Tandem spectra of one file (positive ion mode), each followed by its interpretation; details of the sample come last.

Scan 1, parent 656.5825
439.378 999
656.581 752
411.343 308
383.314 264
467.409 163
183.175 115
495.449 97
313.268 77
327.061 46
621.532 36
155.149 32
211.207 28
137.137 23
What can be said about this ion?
Level 3: TG 36:0 | C39H74O6 | [M+NH4]+. tR 524 s.
Peaks:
- m/z 183.175 C12H23O+
- m/z 383.314 C23H43O4+
- m/z 411.343 C25H47O4+
- m/z 439.378 C27H51O4+
- m/z 467.409 C29H55O4+
- m/z 656.581 C39H78NO6+ precursor

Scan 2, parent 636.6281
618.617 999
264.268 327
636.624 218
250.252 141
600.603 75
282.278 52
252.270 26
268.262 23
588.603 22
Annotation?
ceramide; Cer 41:1;O2; C41H81NO3; [M+H]+. tR 526 s.
Peaks:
- m/z 250.252 C17H32N+
- m/z 264.268 C18H34N+
- m/z 282.278 C18H36NO+
- m/z 600.603 C41H78NO+ (loss of 2 H2O)
- m/z 618.617 C41H80NO2+ (loss of H2O)
- m/z 636.624 C41H82NO3+ precursor

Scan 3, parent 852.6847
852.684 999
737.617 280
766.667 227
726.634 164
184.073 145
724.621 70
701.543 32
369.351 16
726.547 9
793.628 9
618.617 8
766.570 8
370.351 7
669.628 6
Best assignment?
Lipid: PC O-42:4 (C50H94NO7P, [M+H]+). tR 527 s.
Peaks:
- m/z 184.073 C5H15NO4P+
- m/z 369.351 C27H45+
- m/z 701.543 C40H78O7P+
- m/z 737.617 C45H86O5P+
- m/z 852.684 C50H95NO7P+ precursor

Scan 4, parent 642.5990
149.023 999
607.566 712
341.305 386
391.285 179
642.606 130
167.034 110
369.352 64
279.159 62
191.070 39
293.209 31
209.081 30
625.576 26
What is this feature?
Level 3: DG 18:0_18:0 | C39H76O5 | [M+NH4]+. The spectrum gives chain length, not branching or attachment site. tR 532 s.
Peaks:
- m/z 341.305 C21H41O3+
- m/z 607.566 C39H75O4+ (loss of H2O + NH3)
- m/z 642.606 C39H80NO5+ precursor

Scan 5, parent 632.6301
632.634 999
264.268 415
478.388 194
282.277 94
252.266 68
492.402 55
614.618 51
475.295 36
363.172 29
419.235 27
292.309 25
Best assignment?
Ion formula C42H82NO2+; adduct and structure open. tR 534 s.
Peaks:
- m/z 252.266 C17H34N+
- m/z 264.268 C18H34N+
- m/z 282.277 C18H36NO+
- m/z 614.618 C42H80NO+ (loss of H2O)
- m/z 632.634 C42H82NO2+ precursor

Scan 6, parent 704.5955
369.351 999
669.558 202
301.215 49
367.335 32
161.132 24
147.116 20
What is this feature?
Lipid CE 20:5;O (C47H74O3, [M+NH4]+); chains and positions are not fixed. tR 543 s.
Peaks:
- m/z 301.215 C20H29O2+
- m/z 369.351 C27H45+
- m/z 669.558 C47H73O2+ (loss of H2O + NH3)

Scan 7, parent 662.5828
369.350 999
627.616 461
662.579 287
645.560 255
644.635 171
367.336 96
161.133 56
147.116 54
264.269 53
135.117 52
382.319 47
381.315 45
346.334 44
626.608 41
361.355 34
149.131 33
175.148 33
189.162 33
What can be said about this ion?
Fragments are those of a cholesteryl ester. Mass fits CE 18:4, C45H72O2, as [M+NH4]+. tR 544 s.
Peaks:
- m/z 135.117 C10H15+
- m/z 147.116 C11H15+
- m/z 161.133 C12H17+
- m/z 264.269 C18H34N+
- m/z 367.336 C27H43+
- m/z 369.350 C27H45+
- m/z 381.315 C27H41O+
- m/z 645.560 C45H73O2+ (loss of NH3)
- m/z 662.579 C45H76NO2+ precursor

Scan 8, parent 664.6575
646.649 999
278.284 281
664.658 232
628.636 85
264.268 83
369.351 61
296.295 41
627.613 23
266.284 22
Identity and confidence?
Ion formula C43H86NO3+; adduct and structure open. tR 545 s.
Peaks:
- m/z 264.268 C18H34N+
- m/z 278.284 C19H36N+
- m/z 296.295 C19H38NO+
- m/z 628.636 C43H82NO+ (loss of 2 H2O)
- m/z 646.649 C43H84NO2+ (loss of H2O)
- m/z 664.658 C43H86NO3+ precursor

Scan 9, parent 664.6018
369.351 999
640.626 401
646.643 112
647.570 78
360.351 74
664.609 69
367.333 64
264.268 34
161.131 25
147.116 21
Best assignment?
cholesteryl ester; CE 18:3; C45H74O2; [M+NH4]+. tR 555 s.
Peaks:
- m/z 367.333 C27H43+
- m/z 369.351 C27H45+
- m/z 664.609 C45H78NO2+ precursor

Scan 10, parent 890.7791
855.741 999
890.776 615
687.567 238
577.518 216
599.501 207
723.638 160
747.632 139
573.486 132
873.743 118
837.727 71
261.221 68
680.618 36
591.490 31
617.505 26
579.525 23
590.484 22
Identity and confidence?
C55H104NO7+; most likely C55H100O7 as [M+NH4]+. No structure assigned. Class: Glycerolipids. tR 565 s.
Peaks:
- m/z 261.221 C18H29O+
- m/z 573.486 C37H65O4+
- m/z 577.518 C37H69O4+
- m/z 747.632 C46H85NO6+•
- m/z 837.727 C55H97O5+ (loss of 2 H2O + NH3)
- m/z 855.741 C55H99O6+ (loss of H2O + NH3)
- m/z 890.776 C55H104NO7+ precursor

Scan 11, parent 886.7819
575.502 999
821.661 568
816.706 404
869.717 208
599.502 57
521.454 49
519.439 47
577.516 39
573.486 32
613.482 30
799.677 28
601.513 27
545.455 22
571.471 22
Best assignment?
Ion formula C56H104NO6+; adduct and structure open. tR 586 s.
Peaks:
- m/z 519.439 C33H59O4+
- m/z 521.454 C33H61O4+
- m/z 575.502 C37H67O4+
- m/z 599.502 C39H67O4+
- m/z 816.706 C51H94NO6+ (loss of C5H10)

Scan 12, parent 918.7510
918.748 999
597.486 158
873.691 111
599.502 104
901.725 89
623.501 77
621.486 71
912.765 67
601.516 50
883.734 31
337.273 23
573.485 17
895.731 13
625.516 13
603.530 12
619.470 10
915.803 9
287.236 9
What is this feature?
[M+NH4]+ of TG 56:9, C59H96O6 (rule-based lipid annotation). Only the total of carbons and double bonds is known. tR 592 s.
Peaks:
- m/z 287.236 C20H31O+
- m/z 337.273 C21H37O3+
- m/z 573.485 C37H65O4+
- m/z 597.486 C39H65O4+
- m/z 599.502 C39H67O4+
- m/z 601.516 C39H69O4+
- m/z 603.530 C39H71O4+
- m/z 619.470 C41H63O4+
- m/z 621.486 C41H65O4+
- m/z 623.501 C41H67O4+
- m/z 625.516 C41H69O4+
- m/z 873.691 C57H93O6+ (loss of C2H7N)
- m/z 883.734 C59H97NO4+•
- m/z 901.725 C59H97O6+ (loss of NH3)
- m/z 918.748 C59H100NO6+ precursor

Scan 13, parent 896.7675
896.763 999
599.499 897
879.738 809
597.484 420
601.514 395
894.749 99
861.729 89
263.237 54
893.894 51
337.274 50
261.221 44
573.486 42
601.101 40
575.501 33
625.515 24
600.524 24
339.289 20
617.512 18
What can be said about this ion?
[M+NH4]+ of TG 54:6, C57H98O6 (rule-based lipid annotation). tR 604 s.
Peaks:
- m/z 261.221 C18H29O+
- m/z 263.237 C18H31O+
- m/z 337.274 C21H37O3+
- m/z 573.486 C37H65O4+
- m/z 597.484 C39H65O4+
- m/z 599.499 C39H67O4+
- m/z 601.514 C39H69O4+
- m/z 861.729 C57H97O5+ (loss of H2O + NH3)
- m/z 879.738 C57H99O6+ (loss of NH3)
- m/z 896.763 C57H102NO6+ precursor

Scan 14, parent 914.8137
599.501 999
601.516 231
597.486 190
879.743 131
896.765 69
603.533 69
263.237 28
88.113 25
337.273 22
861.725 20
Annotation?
C58H108NO6+; most likely C58H104O6 as [M+NH4]+. No structure assigned. tR 604 s.
Peaks:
- m/z 599.501 C39H67O4+
- m/z 601.516 C39H69O4+
- m/z 603.533 C39H71O4+

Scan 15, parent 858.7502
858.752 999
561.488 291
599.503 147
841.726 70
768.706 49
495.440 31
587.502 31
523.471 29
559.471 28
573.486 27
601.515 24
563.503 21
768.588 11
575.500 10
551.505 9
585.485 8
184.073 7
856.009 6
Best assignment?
Lipid: TG 51:4 (C54H96O6, [M+NH4]+). tR 606 s.
Peaks:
- m/z 495.440 C31H59O4+
- m/z 523.471 C33H63O4+
- m/z 559.471 C36H63O4+
- m/z 561.488 C36H65O4+
- m/z 563.503 C36H67O4+
- m/z 573.486 C37H65O4+
- m/z 587.502 C38H67O4+
- m/z 599.503 C39H67O4+
- m/z 601.515 C39H69O4+
- m/z 841.726 C54H97O6+ (loss of NH3)
- m/z 858.752 C54H100NO6+ precursor

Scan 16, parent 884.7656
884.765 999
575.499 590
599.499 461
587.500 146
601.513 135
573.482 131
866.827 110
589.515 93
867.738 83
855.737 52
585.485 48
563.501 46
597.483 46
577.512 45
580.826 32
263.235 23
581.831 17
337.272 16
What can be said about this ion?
[M+NH4]+ of TG 53:5, C56H98O6 (rule-based lipid annotation). tR 614 s.
Peaks:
- m/z 563.501 C36H67O4+
- m/z 573.482 C37H65O4+
- m/z 575.499 C37H67O4+
- m/z 585.485 C38H65O4+
- m/z 587.500 C38H67O4+
- m/z 589.515 C38H69O4+
- m/z 597.483 C39H65O4+
- m/z 599.499 C39H67O4+
- m/z 855.737 C55H99O6+ (loss of CH3N)
- m/z 867.738 C56H99O6+ (loss of NH3)
- m/z 884.765 C56H102NO6+ precursor

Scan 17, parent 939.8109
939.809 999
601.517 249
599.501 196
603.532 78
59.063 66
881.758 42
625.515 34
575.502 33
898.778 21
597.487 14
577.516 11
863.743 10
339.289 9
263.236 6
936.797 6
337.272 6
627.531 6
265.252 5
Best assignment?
Ion formula C59H107N2O6+; adduct and structure open. Another ion of the same compound would help confirm this. tR 619 s.
Peaks:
- m/z 597.487 C39H65O4+
- m/z 881.758 C57H101O6+ (loss of C2H6N2)
- m/z 898.778 C57H104NO6+ (loss of C2H3N)
- m/z 939.809 C59H107N2O6+ precursor

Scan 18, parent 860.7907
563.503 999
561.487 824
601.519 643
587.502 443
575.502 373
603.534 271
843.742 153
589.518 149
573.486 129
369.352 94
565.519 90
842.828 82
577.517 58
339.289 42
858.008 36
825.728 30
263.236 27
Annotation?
No annotation. tR 622 s.

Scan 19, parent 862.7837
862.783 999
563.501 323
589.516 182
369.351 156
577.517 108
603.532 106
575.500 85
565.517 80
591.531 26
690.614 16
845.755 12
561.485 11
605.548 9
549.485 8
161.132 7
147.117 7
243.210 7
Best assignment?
Level 3: TG 51:2 | C54H100O6 | [M+NH4]+. Sum composition; the individual chains are not resolved. tR 635 s.
Peaks:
- m/z 369.351 C27H45+
- m/z 563.501 C36H67O4+
- m/z 565.517 C36H69O4+
- m/z 575.500 C37H67O4+
- m/z 577.517 C37H69O4+
- m/z 589.516 C38H69O4+
- m/z 591.531 C38H71O4+
- m/z 603.532 C39H71O4+
- m/z 862.783 C54H104NO6+ precursor

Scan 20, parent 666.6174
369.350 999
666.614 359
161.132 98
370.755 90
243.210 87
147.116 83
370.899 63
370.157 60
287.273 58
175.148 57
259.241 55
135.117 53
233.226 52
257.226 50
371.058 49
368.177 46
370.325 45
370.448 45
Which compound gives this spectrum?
Lipid: CE 18:2 (C45H76O2, [M+NH4]+). tR 642 s.
Peaks:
- m/z 135.117 C10H15+
- m/z 147.116 C11H15+
- m/z 161.132 C12H17+
- m/z 175.148 C13H19+
- m/z 233.226 C17H29+
- m/z 243.210 C18H27+
- m/z 257.226 C19H29+
- m/z 259.241 C19H31+
- m/z 287.273 C21H35+
- m/z 369.350 C27H45+
- m/z 666.614 C45H80NO2+ precursor

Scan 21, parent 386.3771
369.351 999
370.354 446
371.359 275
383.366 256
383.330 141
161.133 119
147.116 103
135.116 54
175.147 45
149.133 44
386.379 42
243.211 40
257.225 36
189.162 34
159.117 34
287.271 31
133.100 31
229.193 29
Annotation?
Ion formula C27H48N+; adduct and structure open. tR 668 s.
Peaks:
- m/z 135.116 C10H15+
- m/z 147.116 C11H15+
- m/z 149.133 C11H17+
- m/z 161.133 C12H17+
- m/z 175.147 C13H19+
- m/z 243.211 C18H27+
- m/z 369.351 C27H45+ (loss of NH3)
- m/z 386.379 C27H48N+ precursor

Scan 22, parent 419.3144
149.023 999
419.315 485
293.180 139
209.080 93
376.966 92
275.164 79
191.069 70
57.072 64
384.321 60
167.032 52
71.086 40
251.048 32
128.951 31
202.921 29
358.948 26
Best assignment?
Ion formula C26H43O4+; adduct and structure open. tR 730 s.
Peaks:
- m/z 149.023 C8H5O3+
- m/z 191.069 C11H11O3+
- m/z 209.080 C11H13O4+
- m/z 275.164 C17H23O3+
- m/z 419.315 C26H43O4+ precursor

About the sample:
Sample origin: Homo sapiens
Material: plasma
Study: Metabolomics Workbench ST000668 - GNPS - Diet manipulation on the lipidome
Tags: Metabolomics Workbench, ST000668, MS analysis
